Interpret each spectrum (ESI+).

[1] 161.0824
+++ [>25%] at m/z 161.0827 [C8H9N4+ (precursor)] 120.0559 [C6H6N3+ (loss of C2H3N)] 93.0450 [C5H5N2+ (loss of C3H4N2)] 121.0637 [C6H7N3+•] 96.0446.
++ [5-25%] at m/z 119.0607 [C7H7N2+ (loss of CH2N2)] 134.0716 [C7H8N3+ (loss of HCN)] 95.0605 [C5H7N2+ (loss of C3H2N2)] 79.0295 [C4H3N2+ (loss of C4H6N2)] 111.0555 92.0496 [C6H6N+ (loss of C2H3N3)] 105.0701 107.0607 [C6H7N2+ (loss of C2H2N2)] 108.0558 [C5H6N3+ (loss of C3H3N)] 133.1016 133.0651 94.0529.
+ [<5%] at m/z 94.0402 [C4H4N3+ (loss of C4H5N)] 136.0509 105.0450 119.0857 91.0545 80.0498 144.0554 137.0587 146.0589 117.0704 143.0858 79.0420 81.0452 78.0342 113.0234 146.0729 143.0500 121.0401 110.0607.
Interpretation: Ion formula C8H9N4+; adduct and structure open. tR 0.1 min.

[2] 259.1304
+++ [>25%] at m/z 259.1295 [C11H19N2O5+ (precursor)].
++ [5-25%] at m/z 244.1060 [C10H16N2O5+•] 184.0847 [C8H12N2O3+•] 213.0875 [C9H13N2O4+ (loss of C2H6O)].
+ [<5%] at m/z 223.1083 [C11H15N2O3+ (loss of 2 H2O)] 212.0793 [C9H12N2O4+•] 185.0922 [C8H13N2O3+ (loss of C3H6O2)] 193.0399 170.0817 [C8H12NO3+ (loss of C3H7NO2)] 80.9482 151.0869 [C8H11N2O+] 241.1190 [C11H17N2O4+ (loss of H2O)] 163.0870 [C9H11N2O+ (loss of C2H8O4)] 179.0266 208.0848 82.9451 211.1077 [C10H15N2O3+ (loss of CH4O2)] 199.1075 [C9H15N2O3+ (loss of C2H4O2)] 107.0412 161.0160 245.0681 227.0575 214.0945 226.0952 181.0981 175.0294 149.0712 165.0442 137.0712 127.0392 183.0770.
Interpretation: Ion C11H19N2O5+, likely [M+H]+ of C11H18N2O5; structure open. tR 0.7 min.
Structure candidates for C11H18N2O5 [M+H]+, most likely first: 29% aplysiapalythine C, CN=C1CC(O)(CO)CC(NCC(=O)O)=C1OC | 6% COC1=C(NC=C(O)CO)CC(O)(CO)CC1=N (in silico) | 65% not listed

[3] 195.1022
+++ [>25%] at m/z 195.1014 [C11H15O3+ (precursor)] 99.0443 [C5H7O2+ (loss of C6H8O)] 127.0756 [C7H11O2+ (loss of C4H4O)] 89.0599.
++ [5-25%] at m/z 109.0651 [C7H9O+ (loss of C4H6O2)] 81.0702 [C6H9+] 149.0965 [C10H13O+ (loss of CH2O2)] 85.0651 [C5H9O+] 133.0862 122.0728 [C8H10O+•] 125.0963 [C8H13O+ (loss of C3H2O2)].
+ [<5%] at m/z 177.0903 83.0494 [C5H7O+] 135.0808 [C9H11O+ (loss of C2H4O2)] 107.0705 [C4H11O3+ (loss of C7H4)] 79.0545 [C6H7+] 123.0808 107.0855 [C8H11+ (loss of C3H4O3)] 136.0760 167.0820 177.0684 127.0391 86.0969 151.0970 85.0287 150.1038 97.0651 81.0338 109.0290 121.1014 177.0543 95.0495 84.0812 136.0476 121.0651 93.0700.
Interpretation: Ion formula C11H15O3+; adduct and structure open. tR 1.0 min.

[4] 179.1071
+++ [>25%] at m/z 179.1067 [C11H15O2+ (precursor)].
++ [5-25%] at m/z 161.0965 [C11H13O+ (loss of H2O)].
+ [<5%] at m/z 136.0886 [C9H12O+•] 122.0729 [C8H10O+•] 111.0807 [C7H11O+ (loss of C4H4O)] 133.1014 [C10H13+ (loss of CH2O2)] 137.0965 [C9H13O+ (loss of C2H2O)] 93.0700 [C7H9+ (loss of C4H6O2)] 105.0701 [C8H9+ (loss of C3H6O2)] 121.0651 [C8H9O+ (loss of C3H6O)] 95.0858 [C7H11+ (loss of C4H4O2)] 119.0859 [C9H11+ (loss of C2H4O2)] 162.0551 91.0544 [C7H7+ (loss of C4H8O2)] 109.0651 [C7H9O+ (loss of C4H6O)] 133.0652 [C9H9O+ (loss of C2H6O)] 99.0441 [C5H7O2+ (loss of C6H8)] 95.0493 [C6H7O+ (loss of C5H8O)] 135.0806 [C9H11O+ (loss of C2H4O)] 137.0714 109.1015 [C8H13+ (loss of C3H2O2)] 161.0597 130.0292 161.0713 83.0494 151.0755 162.0917 111.0443.
Interpretation: Ion C11H15O2+, likely [M+H]+ of C11H14O2; structure open. tR 1.1 min.

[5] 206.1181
+++ [>25%] at m/z 206.1183 [C12H16NO2+ (precursor)].
++ [5-25%] at m/z 118.0865 [C5H12NO2+ (loss of C7H4)].
+ [<5%] at m/z 188.1074 [C12H14NO+ (loss of H2O)] 160.1123 [C11H14N+ (loss of CH2O2)] 183.0067 174.1130 156.0641 75.0444 [C3H7O2+] 114.0553 [C5H8NO2+ (loss of C7H8)] 86.0601 [C4H8NO+] 147.0657 99.0443 [C5H7O2+] 98.0604 [C5H8NO+] 162.0919 [C10H12NO+ (loss of C2H4O)] 136.0621 132.0814 [C9H10N+ (loss of C3H6O2)] 128.0710 [C6H10NO2+ (loss of C6H6)] 146.0970 [C10H12N+ (loss of C2H4O2)] 97.0287 [C5H5O2+] 133.0889 188.0712 138.0637 88.0760 [C4H10NO+] 112.0761 [C6H10NO+ (loss of C6H6O)] 100.0760 [C5H10NO+] 156.1024 [C8H14NO2+ (loss of C4H2)] 84.0813 [C5H10N+] 114.0919 [C6H12NO+ (loss of C6H4O)] 113.0602 [C6H9O2+ (loss of C6H7N)] 138.0916 [C8H12NO+ (loss of C4H4O)] 178.0860 [C10H12NO2+ (loss of C2H4)] 155.0709 83.0494 [C5H7O+] 142.0865 [C7H12NO2+ (loss of C5H4)] 111.0444 [C6H7O2+ (loss of C6H9N)] 87.0443 [C4H7O2+].
Interpretation: Ion formula C12H16NO2+; adduct and structure open. tR 1.1 min.

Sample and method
Source given for the study: environmental samples
Instrument: Q Exactive
Material: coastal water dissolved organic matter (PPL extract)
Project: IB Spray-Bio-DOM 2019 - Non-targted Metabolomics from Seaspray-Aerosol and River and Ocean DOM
